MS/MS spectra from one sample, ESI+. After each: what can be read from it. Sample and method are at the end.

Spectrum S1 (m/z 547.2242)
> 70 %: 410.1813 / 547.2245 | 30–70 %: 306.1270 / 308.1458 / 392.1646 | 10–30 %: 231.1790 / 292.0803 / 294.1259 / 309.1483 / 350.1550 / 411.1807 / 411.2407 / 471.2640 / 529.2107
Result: C24H29F2N8O5+ fits the precursor and fragments; [M+H]+ of C24H28F2N8O5. Structure not assigned. RT 5.2 min.
Peak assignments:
  547.2245 C24H29F2N8O5+ precursor
  529.2107 C24H27F2N8O4+
  411.2407 C21H28FN8+

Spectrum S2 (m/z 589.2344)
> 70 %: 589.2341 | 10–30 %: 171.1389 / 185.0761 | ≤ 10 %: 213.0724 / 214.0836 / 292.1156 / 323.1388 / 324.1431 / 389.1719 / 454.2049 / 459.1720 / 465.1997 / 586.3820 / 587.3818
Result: Not annotated. RT 5.4 min.

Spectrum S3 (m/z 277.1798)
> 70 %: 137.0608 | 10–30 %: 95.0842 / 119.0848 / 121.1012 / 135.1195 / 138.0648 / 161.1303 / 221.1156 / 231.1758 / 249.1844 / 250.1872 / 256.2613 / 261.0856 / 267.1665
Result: Ion formula C17H25O3+; adduct and structure open. RT 5.7 min.
Structure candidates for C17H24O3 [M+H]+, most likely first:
  0.10 shogaol, CCCCCC=CC(=O)CCc1ccc(O)c(OC)c1
  0.06 COc1cc(O)ccc1C1CCC2(C)C(O)CCC2C1
  0.84 not listed
Peak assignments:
  249.1844 C16H25O2+
  137.0608 C8H9O2+
  121.1012 C9H13+
  119.0848 C9H11+

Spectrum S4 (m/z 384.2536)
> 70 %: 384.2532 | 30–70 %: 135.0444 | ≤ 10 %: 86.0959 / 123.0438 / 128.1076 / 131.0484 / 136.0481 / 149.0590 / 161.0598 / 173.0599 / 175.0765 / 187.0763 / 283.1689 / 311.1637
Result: Ion formula C24H34NO3+; adduct and structure open. Likely class: Benzodioxoles. RT 6.7 min.
Peak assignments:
  384.2532 C24H34NO3+ precursor
  311.1637 C20H23O3+
  283.1689 C19H23O2+
  175.0765 C11H11O2+
  173.0599 C11H9O2+
  161.0598 C10H9O2+
  149.0590 C9H9O2+
  135.0444 C8H7O2+
  131.0484 C9H7O+
  123.0438 C7H7O2+
  86.0959 C5H12N+

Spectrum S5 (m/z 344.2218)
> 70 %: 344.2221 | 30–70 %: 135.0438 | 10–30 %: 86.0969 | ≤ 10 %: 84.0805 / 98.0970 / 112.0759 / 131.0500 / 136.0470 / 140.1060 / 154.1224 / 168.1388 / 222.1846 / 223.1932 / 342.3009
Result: Neutral formula C21H29NO3 ([M+H]+); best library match Piperolein B, SMILES c1cc2c(cc1C=CCCCCCCC(=O)N1CCCCC1)OCO2. Stereochemistry is not determined. Belongs to Benzodioxoles. RT 6.1 min.
Peak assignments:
  344.2221 C21H30NO3+ precursor
  222.1846 C14H24NO+
  168.1388 C10H18NO+
  154.1224 C9H16NO+
  135.0438 C8H7O2+
  112.0759 C6H10NO+
  98.0970 C6H12N+
  86.0969 C5H12N+
  84.0805 C5H10N+ tetrahydropyridinium (piperidine type)

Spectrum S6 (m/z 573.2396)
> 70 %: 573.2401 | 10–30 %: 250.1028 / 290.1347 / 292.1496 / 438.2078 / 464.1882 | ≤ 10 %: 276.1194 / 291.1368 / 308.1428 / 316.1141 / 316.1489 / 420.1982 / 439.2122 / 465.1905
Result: Likely formula C33H33FN2O6 ([M+H]+, ion C33H34FN2O6+). RT 5.3 min.
Peak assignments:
  573.2401 C33H34FN2O6+ precursor
  464.1882 C27H27FNO5+
  420.1982 C26H27FNO3+
  316.1489 C22H19FN+
  316.1141 C21H15FNO+
  308.1428 C23H18N+
  292.1496 C20H19FN+
  290.1347 C20H17FN+
  276.1194 C19H15FN+
  250.1028 C17H13FN+

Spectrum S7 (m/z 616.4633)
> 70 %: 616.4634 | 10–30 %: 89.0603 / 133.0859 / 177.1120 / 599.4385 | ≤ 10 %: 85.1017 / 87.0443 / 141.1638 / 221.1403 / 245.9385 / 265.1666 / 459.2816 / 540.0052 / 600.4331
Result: Ion formula C30H66NO11+; adduct and structure open. Likely class: Organooxygen compounds. RT 5.8 min.
Peak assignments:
  616.4634 C30H66NO11+ precursor
  600.4331 C29H62NO11+
  599.4385 C30H63O11+
  459.2816 C20H43O11+
  221.1403 C13H19NO2+•
  177.1120 C8H17O4+
  141.1638 C10H21+
  133.0859 C6H13O3+
  89.0603 C4H9O2+
  87.0443 C4H7O2+
  85.1017 C6H13+

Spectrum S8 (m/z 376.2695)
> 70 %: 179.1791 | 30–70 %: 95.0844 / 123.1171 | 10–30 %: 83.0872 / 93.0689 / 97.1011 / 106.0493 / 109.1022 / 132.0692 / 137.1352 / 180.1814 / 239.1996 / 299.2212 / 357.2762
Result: Ion formula C19H38NO6+; adduct and structure open. RT 6.1 min.
Peak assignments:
  299.2212 C17H31O4+
  179.1791 C13H23+
  123.1171 C9H15+
  109.1022 C8H13+
  97.1011 C7H13+

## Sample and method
Organism or sample type: Homo sapiens
Acquired on: maXis impact HD
Method: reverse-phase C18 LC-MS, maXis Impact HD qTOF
Material: stool (fecal swab)
Extract: 90% ethanol-water
Data set: American Gut Phase 1 - Metabolomics
Keywords: human, stool, fecal, metabolome
Repository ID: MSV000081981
